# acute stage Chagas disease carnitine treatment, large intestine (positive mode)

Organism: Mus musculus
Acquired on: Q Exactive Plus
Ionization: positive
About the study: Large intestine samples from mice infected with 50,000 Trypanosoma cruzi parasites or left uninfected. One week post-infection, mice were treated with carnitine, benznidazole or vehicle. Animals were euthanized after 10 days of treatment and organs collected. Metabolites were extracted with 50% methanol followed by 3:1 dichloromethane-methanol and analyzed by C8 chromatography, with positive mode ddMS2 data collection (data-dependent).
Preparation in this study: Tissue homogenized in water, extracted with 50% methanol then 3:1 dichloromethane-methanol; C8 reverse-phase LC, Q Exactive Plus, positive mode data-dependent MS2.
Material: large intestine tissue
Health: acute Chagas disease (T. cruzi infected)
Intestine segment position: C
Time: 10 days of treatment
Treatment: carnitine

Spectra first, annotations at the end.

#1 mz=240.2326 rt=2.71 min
55.0549|0.02 = C4H7+, 57.0706|0.15 = C4H9+, 58.0658|0.03 = C3H8N+, 67.0548|0.04 = C5H7+, 69.0705|0.02 = C5H9+, 71.0861|0.08 = C5H11+, 81.0704|0.04 = C6H9+, 83.0860|0.03 = C6H11+, 85.1016|0.05 = C6H13+, 95.0859|0.09 = C7H11+, 97.1016|0.01 = C7H13+, 109.1014|0.05 = C8H13+, 183.1743|0.04 = C12H23O+, 240.2319|1.00 = C15H30NO+ precursor
#2 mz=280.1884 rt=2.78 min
55.0549|0.94 = C4H7+, 56.0502|0.85 = C3H6N+, 67.0548|0.91 = C5H7+, 69.0705|0.61 = C5H9+, 79.0547|0.47 = C6H7+, 81.0704|0.89 = C6H9+, 82.0656|0.39 = C5H8N+, 83.0860|0.37 = C6H11+, 91.0545|0.23 = C7H7+, 93.0703|0.38 = C7H9+, 95.0859|0.80 = C7H11+, 250.2524|0.29, 262.2524|0.31, 280.1884|1.00 = C14H27NNaO3+ precursor
#3 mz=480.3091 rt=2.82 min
60.0815|0.15 = C3H10N+, 71.0735|0.04, 86.0968|0.47 = C5H12N+, 98.9845|0.05 = H4O4P+, 104.1073|0.88 = C5H14NO+, 105.1105|0.05, 124.9999|0.27 = C2H6O4P+, 184.0733|1.00 = C5H15NO4P+, 185.0769|0.05, 462.2990|0.07 = C23H45NO6P+, 480.3082|0.27 = C23H47NO7P+ precursor
#4 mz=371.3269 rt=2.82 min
57.0706|0.11 = C4H9+, 67.0549|0.06 = C5H7+, 71.0861|0.08 = C5H11+, 81.0704|0.06 = C6H9+, 85.0289|0.13, 95.0860|0.07 = C7H11+, 153.0406|0.04, 268.2632|1.00 = C17H34NO+, 269.2668|0.18, 356.2109|0.06
#5 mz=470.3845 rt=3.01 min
57.0706|0.05 = C4H9+, 60.0815|0.12 = C3H10N+, 62.0607|0.05 = C2H8NO+, 85.0288|1.00 = C4H5O2+, 86.0321|0.05, 328.2921|0.14, 470.3831|0.50 = C27H52NO5+ precursor
#6 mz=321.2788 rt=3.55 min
55.0549|0.27 = C4H7+, 67.0549|0.73 = C5H7+, 69.0704|0.35 = C5H9+, 79.0547|0.19 = C6H7+, 81.0704|0.97 = C6H9+, 83.0860|0.28 = C6H11+, 93.0703|0.27 = C7H9+, 95.0859|1.00 = C7H11+, 97.1015|0.19 = C7H13+, 109.1014|0.44 = C8H13+, 121.1012|0.22 = C9H13+, 123.1169|0.18 = C9H15+, 319.2622|0.15, 321.2775|0.35 = C21H37O2+ precursor
#7 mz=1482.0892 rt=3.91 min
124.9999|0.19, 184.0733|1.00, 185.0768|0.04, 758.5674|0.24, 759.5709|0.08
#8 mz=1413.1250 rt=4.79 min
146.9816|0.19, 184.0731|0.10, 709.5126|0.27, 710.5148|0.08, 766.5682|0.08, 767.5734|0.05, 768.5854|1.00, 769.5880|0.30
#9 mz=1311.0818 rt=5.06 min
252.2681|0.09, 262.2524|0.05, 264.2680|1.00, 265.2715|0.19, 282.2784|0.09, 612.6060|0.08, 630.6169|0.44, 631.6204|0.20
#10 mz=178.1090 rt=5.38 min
56.0138|0.18, 68.0500|0.16 = C4H6N+, 88.0220|0.23, 91.0546|0.19, 95.0607|0.51 = C5H7N2+, 110.0714|0.21 = C5H8N3+, 119.0492|0.19, 135.0666|0.14 = C6H7N4+, 136.0483|0.50, 136.0870|0.38 = C7H10N3+, 137.0821|1.00 = C6H9N4+, 160.0755|0.26 = C8H8N4+•, 176.1178|0.15, 178.1088|0.19 = C8H12N5+ precursor
#11 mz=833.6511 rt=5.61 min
60.0814|0.05 = C3H10N+, 67.0548|0.05 = C5H7+, 71.0735|0.09, 81.0704|0.05 = C6H9+, 86.0968|0.57 = C5H12N+, 95.0857|0.04 = C7H11+, 124.9998|0.22, 146.9816|0.24 = C2H5NaO4P+, 184.0732|1.00, 185.0766|0.08, 649.5149|0.07, 774.5837|0.06

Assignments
1 (240.2326): Composition C15H30NO+; not identified further.
2 (280.1884): Composition C14H27NNaO3+; not identified further. This ion alone may not settle the call.
3 (480.3091): Level 3: LPC 15:1 | C23H46NO7P | [M+H]+.
4 (371.3269): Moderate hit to Myristamidopropyl betaine, CCCCCCCCCCCCCC(=O)NCCC[N+](C)(C)CC(=O)O; C21H43N2O3 as [M]+. The formula is firmer than the structure. The spectrum does not place double bonds or branches.
5 (470.3845): acylcarnitine; CAR 20:1;O; C27H51NO5; [M+H]+.
6 (321.2788): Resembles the [M+H-H2O]+ spectrum of FA 20:2;O (m/z 307.2632); the precursor differs by +CH2. Ion formula C21H37O2+. Likely change: one more CH2 (methylated form or homolog).
7 (1482.0892): Not annotated.
8 (1413.1250): Not annotated.
9 (1311.0818): No annotation.
10 (178.1090): Composition C8H12N5+; not identified further.
11 (833.6511): Composition C47H91N2NaO6P+; not identified further.
